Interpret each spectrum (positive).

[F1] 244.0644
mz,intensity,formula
109.0287,999,C6H5O2+
123.0806,48,C8H11O+
127.0214,73,C6H7OS+
155.0165,233,C7H7O2S+
180.1749,35,
198.1132,64,
226.1079,56,
226.1806,36,
227.0374,73,C10H11O4S+
Annotation: Ion formula C10H14NO4S+; adduct and structure open. CE 25.

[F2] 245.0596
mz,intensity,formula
114.0376,42,C5H8NS+
117.0853,37,
142.0326,999,C6H8NOS+
170.0275,116,C7H8NO2S+
193.9905,81,
199.0542,38,
227.0233,36,
227.1225,74,
Annotation: Likely formula C9H12N2O4S ([M+H]+, ion C9H13N2O4S+). Class: Carboxylic acids and derivatives. CE 25.
Structure candidates for C9H12N2O4S [M+H]+, most likely first: O=C(O)CNC(=O)C1CSC2CCC(=O)N21 (in silico): 0.13 | Cc1sc(=O)n(CC(=O)NCC(=O)O)c1C: 0.06 | not listed: 0.81

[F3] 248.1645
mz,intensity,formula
91.0541,7,C7H7+
186.0912,8,C12H12NO+
188.0706,10,
215.1306,20,C14H17NO+•
233.1411,86,C14H19NO2+•
234.1446,11,
248.1646,999,C15H22NO2+ precursor
Annotation: Ion formula C15H22NO2+; adduct and structure open. CE 30.
Structure candidates for C15H21NO2 [M+H]+, most likely first: 1-butyl-6,7-dimethoxy-3,4-dihydroisoquinoline, CCCCC1=NCCc2cc(OC)c(OC)cc21: 0.10 | Naxagolide, CCCN1CCOC2c3cc(O)ccc3CCC21: 0.03 | not listed: 0.87

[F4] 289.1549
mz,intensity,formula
243.1492,999,C15H19N2O+
289.1548,215,C16H21N2O3+ precursor
Annotation: Ion formula C16H21N2O3+; adduct and structure open. CE 20.

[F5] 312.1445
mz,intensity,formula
85.0286,91,C4H5O2+
151.0393,42,C8H7O3+
169.0496,67,C8H9O4+
180.0479,153,
180.0883,88,
183.1130,29,
186.0198,41,
232.0945,23,
253.0710,543,C12H13O6+
269.9886,46,
293.9889,71,
312.1443,999,C15H22NO6+ precursor
Annotation: Ion formula C15H22NO6+; adduct and structure open. CE 15.

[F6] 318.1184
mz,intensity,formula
70.0651,39,
84.0807,39,
85.0286,184,C4H5O2+
88.0215,43,
97.0286,37,
107.0490,119,C7H7O+
111.0439,48,C6H7O2+
113.0231,69,C5H5O3+
114.0662,78,
125.0054,66,
125.0598,999,C7H9O2+
129.0116,112,
130.0493,39,
131.0336,119,C5H7O4+
141.0183,266,C6H5O4+
147.0224,362,
162.9993,105,
172.9840,163,
181.0430,59,
186.0221,37,
189.9794,122,
190.9945,65,
196.0425,48,
199.0276,54,
227.0306,113,
230.0482,72,
276.0051,38,
300.1342,60,
Annotation: Likely formula C13H16O8 ([M+NH4]+, ion C13H20NO8+). Class: Organooxygen compounds. CE 30.

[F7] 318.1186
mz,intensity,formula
70.0652,40,
85.0286,91,C4H5O2+
107.0492,90,C7H7O+
113.0233,45,C5H5O3+
114.0662,45,
125.0055,41,
125.0599,999,C7H9O2+
129.0117,55,
131.0339,45,C5H7O4+
141.0184,218,C6H5O4+
147.0225,222,
159.0288,50,C6H7O5+
162.9996,99,
171.9692,30,
172.9840,163,
189.9798,67,
190.9943,107,
199.0280,40,
227.0309,162,
230.0482,37,
255.0255,41,
276.0048,37,
300.1346,56,
Annotation: Likely formula C13H16O8 ([M+NH4]+, ion C13H20NO8+). Class: Organooxygen compounds. CE 25.

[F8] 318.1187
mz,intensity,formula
70.0652,125,
79.0542,79,C6H7+
83.0492,58,C5H7O+
84.0809,73,
84.9597,74,
85.0286,346,C4H5O2+
88.0217,101,
95.0128,106,C5H3O2+
95.0490,65,C6H7O+
105.0700,58,C8H9+
107.0494,698,C7H7O+
108.0445,82,
113.0232,168,C5H5O3+
114.0660,130,
116.9857,66,
121.0650,83,C8H9O+
125.0055,85,
125.0599,999,C7H9O2+
129.0120,463,
131.0338,109,C5H7O4+
141.0185,319,C6H5O4+
147.0225,259,
157.0757,114,
171.9689,71,
172.9836,220,
189.9800,78,
196.0430,80,
276.0031,65,
Annotation: Likely formula C13H16O8 ([M+NH4]+, ion C13H20NO8+). Class: Organooxygen compounds. CE 40.

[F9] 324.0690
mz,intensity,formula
148.0367,999,C6H7NNaO2+
149.0399,41,
199.0211,34,
262.1548,39,
278.0456,52,
298.1073,57,
308.1606,51,
Annotation: Likely formula C12H15NO8 ([M+Na]+, ion C12H15NNaO8+). CE 25.

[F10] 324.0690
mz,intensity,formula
110.0708,32,
148.0366,999,C6H7NNaO2+
149.0399,38,
156.0765,30,
177.0656,48,
184.0451,35,
262.1549,72,
278.0460,66,
280.0968,32,
298.1074,88,
308.1606,37,
Annotation: Likely formula C12H15NO8 ([M+Na]+, ion C12H15NNaO8+). CE 30.

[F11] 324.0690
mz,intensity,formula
148.0367,999,C6H7NNaO2+
149.0399,41,
199.0211,58,C6H8NaO6+
278.0457,46,
298.1072,36,
308.1605,52,
Annotation: Likely formula C12H15NO8 ([M+Na]+, ion C12H15NNaO8+). CE 20.

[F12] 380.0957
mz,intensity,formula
143.0104,33,
151.0393,33,
185.0421,66,C6H10NaO5+
218.0425,987,C9H9NNaO4+
295.0968,188,
300.0395,35,
313.1074,52,
339.0866,103,
380.0955,999,C15H19NNaO9+ precursor
Annotation: Likely formula C15H19NO9 ([M+Na]+, ion C15H19NNaO9+). CE 25.
Structure candidates for C15H19NO9 [M+Na]+, most likely first: cyclo-dopa 5-O-glucoside, O=C(O)C1Cc2cc(OC3OC(CO)C(O)C(O)C3O)c(O)cc2N1: 0.11 | COc1cc(C=C[N+](=O)[O-])ccc1OC1OC(CO)C(O)C(O)C1O: 0.03 | not listed: 0.86

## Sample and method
Source given for the study: Homo sapiens
Dataset: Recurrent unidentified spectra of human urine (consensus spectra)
